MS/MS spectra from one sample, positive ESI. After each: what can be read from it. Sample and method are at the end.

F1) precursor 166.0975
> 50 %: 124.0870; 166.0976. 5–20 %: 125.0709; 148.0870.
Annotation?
The ion is C8H12N3O+. Likely class: Organonitrogen compounds. tR 217 s.

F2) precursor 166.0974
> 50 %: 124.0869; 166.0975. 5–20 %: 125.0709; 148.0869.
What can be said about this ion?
The ion is C8H12N3O+. Likely class: Organonitrogen compounds. tR 207 s.

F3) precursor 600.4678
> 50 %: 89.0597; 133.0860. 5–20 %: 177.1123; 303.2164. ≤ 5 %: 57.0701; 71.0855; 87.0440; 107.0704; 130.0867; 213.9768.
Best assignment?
Main product ions: 303.2164 C16H31O5+, 177.1123 C8H17O4+, 133.0860 C6H13O3+, 89.0597 C4H9O2+. Polidocanol, CCCCCCCCCCCCOCCOCCOCCOCCOCCOCCOCCOCCOCCO or a close isomer (C30H62O10, [M+NH4]+). Likely class: Organooxygen compounds. tR 209 s.
Possible structures for C30H62O10 [M+NH4]+ (probability): Polidocanol, CCCCCCCCCCCCOCCOCCOCCOCCOCCOCCOCCOCCOCCO 42%; something else 58%

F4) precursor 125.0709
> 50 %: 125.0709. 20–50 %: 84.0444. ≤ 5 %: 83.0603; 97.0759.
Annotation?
Fragment formulas: 97.0759 C5H9N2+, 84.0444 C4H6NO+, 83.0603 C4H7N2+. The ion is C6H9N2O+. tR 219 s.

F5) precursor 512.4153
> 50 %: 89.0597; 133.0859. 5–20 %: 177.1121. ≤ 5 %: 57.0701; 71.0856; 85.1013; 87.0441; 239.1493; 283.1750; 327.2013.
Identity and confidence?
Fragments: 133.0859 C6H13O3+, 89.0597 C4H9O2+. C26H58NO8+; most likely C26H54O8 as [M+NH4]+. No structure assigned. Likely class: Organooxygen compounds. tR 216 s.
Possible structures for C26H54O8 [M+NH4]+ (probability): Dodecylheptaglycol, CCCCCCCCCCCCOCCOCCOCCOCCOCCOCCOCCO 17%; CCCCCCCCCCC(C)OCCOCCOCCOCCOCCOCCOCCO (in silico) 4%; something else 79%

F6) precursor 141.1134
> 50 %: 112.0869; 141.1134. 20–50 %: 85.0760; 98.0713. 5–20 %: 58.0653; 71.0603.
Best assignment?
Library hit: Methenamine; C6H12N4; [M+H]+; C1N2CN3CN1CN(C2)C3. Class: Organoheterocyclic compounds / Triazinanes. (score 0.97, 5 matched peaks). tR 222 s.

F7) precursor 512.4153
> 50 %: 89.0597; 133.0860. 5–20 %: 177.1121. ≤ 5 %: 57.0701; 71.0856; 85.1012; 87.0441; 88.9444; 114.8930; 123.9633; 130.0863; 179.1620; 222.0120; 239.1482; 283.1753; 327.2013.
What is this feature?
C26H58NO8+; most likely C26H54O8 as [M+NH4]+. No structure assigned. Likely class: Organooxygen compounds. tR 226 s.
Possible structures for C26H54O8 [M+NH4]+ (probability): Dodecylheptaglycol, CCCCCCCCCCCCOCCOCCOCCOCCOCCOCCOCCO 30%; CCCCCCCCCCC(C)OCCOCCOCCOCCOCCOCCOCCO (in silico) 5%; something else 65%

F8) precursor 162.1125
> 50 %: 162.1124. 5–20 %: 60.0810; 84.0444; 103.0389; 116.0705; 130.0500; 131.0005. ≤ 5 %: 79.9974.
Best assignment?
Fragments: 116.0705 C5H10NO2+, 103.0389 C4H7O3+, 84.0444 C4H6NO+, 60.0810 C3H10N+. The ion is C7H16NO3+. tR 217 s.

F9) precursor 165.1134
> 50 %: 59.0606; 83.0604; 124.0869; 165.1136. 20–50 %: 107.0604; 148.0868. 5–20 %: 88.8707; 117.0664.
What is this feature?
Fragment formulas: 124.0869 C6H10N3+, 107.0604 C6H7N2+, 83.0604 C4H7N2+, 59.0606 C2H7N2+. The ion is C8H13N4+. tR 208 s.

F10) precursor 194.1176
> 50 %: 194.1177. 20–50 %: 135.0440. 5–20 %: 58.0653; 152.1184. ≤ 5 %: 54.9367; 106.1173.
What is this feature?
C11H16NO2+; most likely C11H15NO2 as [M+H]+. No structure assigned. tR 223 s.

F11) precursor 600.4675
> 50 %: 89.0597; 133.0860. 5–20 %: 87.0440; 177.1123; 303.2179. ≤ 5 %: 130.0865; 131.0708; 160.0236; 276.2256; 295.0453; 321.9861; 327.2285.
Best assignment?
Polidocanol, CCCCCCCCCCCCOCCOCCOCCOCCOCCOCCOCCOCCOCCO or a close isomer (C30H62O10, [M+NH4]+). Likely class: Organooxygen compounds. tR 218 s.
Possible structures for C30H62O10 [M+NH4]+ (probability): Polidocanol, CCCCCCCCCCCCOCCOCCOCCOCCOCCOCCOCCOCCOCCO 44%; something else 56%

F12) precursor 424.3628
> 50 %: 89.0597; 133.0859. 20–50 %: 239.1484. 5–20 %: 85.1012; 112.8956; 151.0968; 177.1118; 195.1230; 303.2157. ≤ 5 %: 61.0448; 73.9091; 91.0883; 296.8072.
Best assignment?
Laureth-5, CCCCCCCCCCCCOCCOCCOCCOCCOCCO or a close isomer (C22H46O6, [M+NH4]+). Likely class: Organooxygen compounds. tR 218 s.
Possible structures for C22H46O6 [M+NH4]+ (probability): Laureth-5, CCCCCCCCCCCCOCCOCCOCCOCCOCCO 39%; something else 61%

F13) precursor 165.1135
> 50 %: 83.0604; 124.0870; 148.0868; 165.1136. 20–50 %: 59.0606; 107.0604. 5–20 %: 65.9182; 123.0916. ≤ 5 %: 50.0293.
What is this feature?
Main product ions: 148.0868 C8H10N3+, 124.0870 C6H10N3+, 83.0604 C4H7N2+. The ion is C8H13N4+. tR 227 s.

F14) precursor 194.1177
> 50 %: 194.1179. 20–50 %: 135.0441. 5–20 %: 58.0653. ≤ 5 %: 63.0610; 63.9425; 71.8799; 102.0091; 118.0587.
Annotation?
C11H16NO2+; most likely C11H15NO2 as [M+H]+. No structure assigned. tR 214 s.
Possible structures for C11H15NO2 [M+H]+ (probability): 1,3-Benzodioxolylbutanamine, CCC(N)Cc1ccc2c(c1)OCO2 12%; something else 88%

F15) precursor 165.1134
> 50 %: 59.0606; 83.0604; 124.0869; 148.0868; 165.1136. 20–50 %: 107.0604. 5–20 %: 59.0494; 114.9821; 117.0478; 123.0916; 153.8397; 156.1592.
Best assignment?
The ion is C8H13N4+. tR 218 s.

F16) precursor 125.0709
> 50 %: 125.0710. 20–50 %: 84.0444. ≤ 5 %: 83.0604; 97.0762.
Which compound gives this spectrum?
The ion is C6H9N2O+. tR 209 s.

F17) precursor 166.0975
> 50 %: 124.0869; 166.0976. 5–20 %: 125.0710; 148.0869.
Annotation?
Main product ions: 148.0869 C8H10N3+, 125.0710 C6H9N2O+, 124.0869 C6H10N3+. The ion is C8H12N3O+. Likely class: Organonitrogen compounds. tR 227 s.

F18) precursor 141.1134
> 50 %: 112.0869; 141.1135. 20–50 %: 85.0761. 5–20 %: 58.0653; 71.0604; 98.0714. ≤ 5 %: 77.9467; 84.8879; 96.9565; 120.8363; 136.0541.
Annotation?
Neutral formula C6H12N4 ([M+H]+); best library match Methenamine, SMILES C1N2CN3CN1CN(C2)C3. Isomers are not excluded. Class: Organoheterocyclic compounds / Triazinanes. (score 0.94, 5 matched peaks). tR 213 s.

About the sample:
Species: Komagataella phaffii
Mass spectrometer: Q Exactive HF
Method: HILIC BEH Amide, positive mode, ddMS2, Q Exactive HF
Carbon isotope: 12C (unlabelled)
Study: Komagataella phaffii metabolites BEH Amide 10mM HCOONH4 15min
Repository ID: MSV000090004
